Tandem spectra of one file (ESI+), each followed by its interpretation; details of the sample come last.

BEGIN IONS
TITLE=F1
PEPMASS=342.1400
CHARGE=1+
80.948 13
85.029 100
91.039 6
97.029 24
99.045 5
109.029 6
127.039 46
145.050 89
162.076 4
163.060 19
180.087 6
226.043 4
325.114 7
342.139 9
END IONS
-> Ion C12H24NO10+, likely [M+NH4]+ of C12H20O10; structure open. Confidence 0.98. Observed at 0.9 min.
Possible structures for C12H20O10 [M+NH4]+ (probability): bis-fructose 2',1:2,1'-dianhydride, OCC1OC2(COC3(CO2)OC(CO)C(O)C3O)C(O)C1O (0.11); OCC1OC(O)C(O)C(O)C1OC1OC2COC(C2O)C1O (0.10); OCC1OC2OCC3(OCC(O)C(O)C3O)OC2C(O)C1O (0.10); OCC1OC2OC3C(OC(CO)C(O)C3O)OC2C(O)C1O (0.10); OCC1OC2OCC3(OC(CO)C(O)C3O)OC2C(O)C1O (0.09); other (0.50)
Assigned peaks: 85.029: C4H5O2+; 91.039: C3H7O3+; 97.029: C5H5O2+; 99.045: C5H7O2+; 109.029: C6H5O2+; 127.039: C6H7O3+; 145.050: C6H9O4+ loss of C6H15NO6; 162.076: C6H12NO4+ loss of C6H12O6; 163.060: C6H11O5+ loss of C6H13NO5; 180.087: C6H14NO5+ loss of C6H10O5; 325.114: C12H21O10+ loss of NH3; 342.139: precursor

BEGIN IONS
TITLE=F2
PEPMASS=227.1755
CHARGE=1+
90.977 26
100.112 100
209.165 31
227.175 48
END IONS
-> Ion formula C12H23N2O2+; adduct and structure open. Confidence 1.00. Observed at 2.6 min.
Assigned peaks: 100.112: C6H14N+ loss of C6H9NO2; 209.165: C12H21N2O+ loss of H2O; 227.175: precursor

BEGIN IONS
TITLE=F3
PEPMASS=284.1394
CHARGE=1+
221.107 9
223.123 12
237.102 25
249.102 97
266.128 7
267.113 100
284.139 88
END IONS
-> Ion C16H18N3O2+, likely [M+H]+ of C16H17N3O2; structure open. Confidence 0.94. Observed at 3.0 min.
Assigned peaks: 221.107: C15H13N2+ loss of CH5NO2; 223.123: C15H15N2+ loss of CH3NO2; 237.102: C15H13N2O+ loss of CH5NO; 249.102: C16H13N2O+ loss of H2O + NH3; 266.128: C16H16N3O+ loss of H2O; 267.113: C16H15N2O2+ loss of NH3; 284.139: precursor

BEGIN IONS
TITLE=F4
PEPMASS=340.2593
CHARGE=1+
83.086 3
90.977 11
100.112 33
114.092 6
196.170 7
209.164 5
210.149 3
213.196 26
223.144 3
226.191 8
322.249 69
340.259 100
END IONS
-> Ion C18H34N3O3+, likely [M+H]+ of C18H33N3O3; structure open. Confidence 0.94. Observed at 3.3 min.
Possible structures for C18H33N3O3 [M+H]+ (probability): O=C1CCCCCNC(=O)CCCCC(=O)NCCCCCCN1 (in silico) (0.18); O=C1CCCCCNC(=O)CCCCCNC(=O)CCCCCN1 (0.16); other (0.66)
Assigned peaks: 83.086: C6H11+; 100.112: C6H14N+; 114.092: C6H12NO+; 196.170: C12H22NO+ loss of C6H12N2O2; 210.149: C12H20NO2+ loss of C6H14N2O; 213.196: C12H25N2O+ loss of C6H9NO2; 223.144: C12H19N2O2+ loss of C6H15NO; 226.191: C12H24N3O+ loss of C6H10O2; 322.249: C18H32N3O2+ loss of H2O; 340.259: precursor

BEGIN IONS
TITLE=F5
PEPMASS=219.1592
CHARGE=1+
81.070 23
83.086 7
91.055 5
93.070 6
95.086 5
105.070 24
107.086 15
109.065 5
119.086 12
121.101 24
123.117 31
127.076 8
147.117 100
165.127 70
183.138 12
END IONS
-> Ion C11H23O4+, likely [M+H]+ of C11H22O4; structure open. Confidence 0.99. Observed at 3.5 min.
Possible structures for C11H22O4 [M+H]+ (probability): 3,10-dihydroxyundecanoic acid, CC(O)CCCCCCC(O)CC(=O)O (0.09); 3,11-dihydroxyundecanoic acid, O=C(O)CC(O)CCCCCCCCO (0.08); 10,11-dihydroxyundecanoic acid, O=C(O)CCCCCCCCC(O)CO (0.04); other (0.79)
Assigned peaks: 81.070: C6H9+ loss of C5H14O4; 83.086: C6H11+ loss of C5H12O4; 91.055: C7H7+ loss of C4H16O4; 93.070: C7H9+ loss of C4H14O4; 95.086: C7H11+ loss of C4H12O4; 105.070: C8H9+ loss of C3H14O4; 107.086: C8H11+ loss of C3H12O4; 109.065: C7H9O+ loss of C4H14O3; 119.086: C9H11+ loss of C2H12O4; 121.101: C9H13+ loss of C2H10O4; 123.117: C9H15+ loss of C2H8O4; 147.117: C11H15+ loss of H8O4; 165.127: C11H17O+ loss of 3 H2O; 183.138: C11H19O2+ loss of 2 H2O

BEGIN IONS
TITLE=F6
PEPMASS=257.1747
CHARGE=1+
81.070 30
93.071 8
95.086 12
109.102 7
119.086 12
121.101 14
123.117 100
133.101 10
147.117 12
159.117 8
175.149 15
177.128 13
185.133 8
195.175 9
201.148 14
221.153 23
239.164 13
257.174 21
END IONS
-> Ion C14H25O4+, likely [M+H]+ of C14H24O4; structure open. Confidence 0.90. Observed at 3.7 min.
Assigned peaks: 81.070: C6H9+ loss of C8H16O4; 93.071: C7H9+ loss of C7H16O4; 95.086: C7H11+ loss of C7H14O4; 109.102: C8H13+ loss of C6H12O4; 119.086: C9H11+ loss of C5H14O4; 121.101: C9H13+ loss of C5H12O4; 123.117: C9H15+ loss of C5H10O4; 133.101: C10H13+ loss of C4H12O4; 147.117: C11H15+ loss of C3H10O4; 159.117: C12H15+ loss of C2H10O4; 175.149: C13H19+ loss of CH6O4; 177.128: C12H17O+ loss of C2H8O3; 185.133: C14H17+ loss of H8O4; 195.175: C13H23O+ loss of CH2O3; 201.148: C11H21O3+ loss of C3H4O; 239.164: C14H23O3+ loss of H2O; 257.174: precursor

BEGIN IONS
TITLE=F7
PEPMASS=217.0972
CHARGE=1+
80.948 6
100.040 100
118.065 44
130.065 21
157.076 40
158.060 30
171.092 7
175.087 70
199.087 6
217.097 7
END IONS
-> Ion formula C12H13N2O2+; adduct and structure open. Confidence 1.00. Observed at 3.8 min.
Assigned peaks: 100.040: C4H6NO2+ loss of C8H7N; 118.065: C8H8N+ loss of C4H5NO2; 130.065: C9H8N+ loss of C3H5NO2; 157.076: C10H9N2+ loss of C2H4O2; 158.060: C10H8NO+ loss of C2H5NO; 171.092: C11H11N2+ loss of CH2O2; 175.087: C10H11N2O+ loss of C2H2O; 199.087: C12H11N2O+ loss of H2O; 217.097: precursor

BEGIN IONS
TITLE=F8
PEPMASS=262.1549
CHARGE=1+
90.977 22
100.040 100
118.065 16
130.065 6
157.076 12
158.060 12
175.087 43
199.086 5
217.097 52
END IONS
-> Ion formula probably C14H20N3O2+. Another ion of the same compound would help confirm this. Confidence 0.65. Observed at 3.8 min.
Assigned peaks: 100.040: C4H6NO2+ loss of C10H14N2; 118.065: C8H8N+ loss of C6H12N2O2; 130.065: C9H8N+ loss of C5H12N2O2; 157.076: C10H9N2+ loss of C4H11NO2; 158.060: C10H8NO+ loss of C4H12N2O; 175.087: C10H11N2O+ loss of C4H9NO; 199.086: C12H11N2O+ loss of C2H9NO; 217.097: C12H13N2O2+ loss of C2H7N

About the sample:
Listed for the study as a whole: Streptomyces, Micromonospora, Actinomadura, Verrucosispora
Mass spectrometer: Q Exactive
Study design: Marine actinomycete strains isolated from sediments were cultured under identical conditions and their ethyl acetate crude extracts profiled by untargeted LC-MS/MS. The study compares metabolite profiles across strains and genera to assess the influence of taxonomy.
Preparation in this study: Strains grown 7 days in medium A1 at 30 C, broth extracted with EtOAc, dissolved in MeOH at 2 mg/mL; Vanquish UHPLC, Kinetex C18 column, Q Exactive positive mode DDA.
Medium: medium A1
Method: Q Exactive, C18, positive mode
Material: bacterial culture crude extract
Time: 7 days
Extract: ethyl acetate
Strain: PTE-060
Title: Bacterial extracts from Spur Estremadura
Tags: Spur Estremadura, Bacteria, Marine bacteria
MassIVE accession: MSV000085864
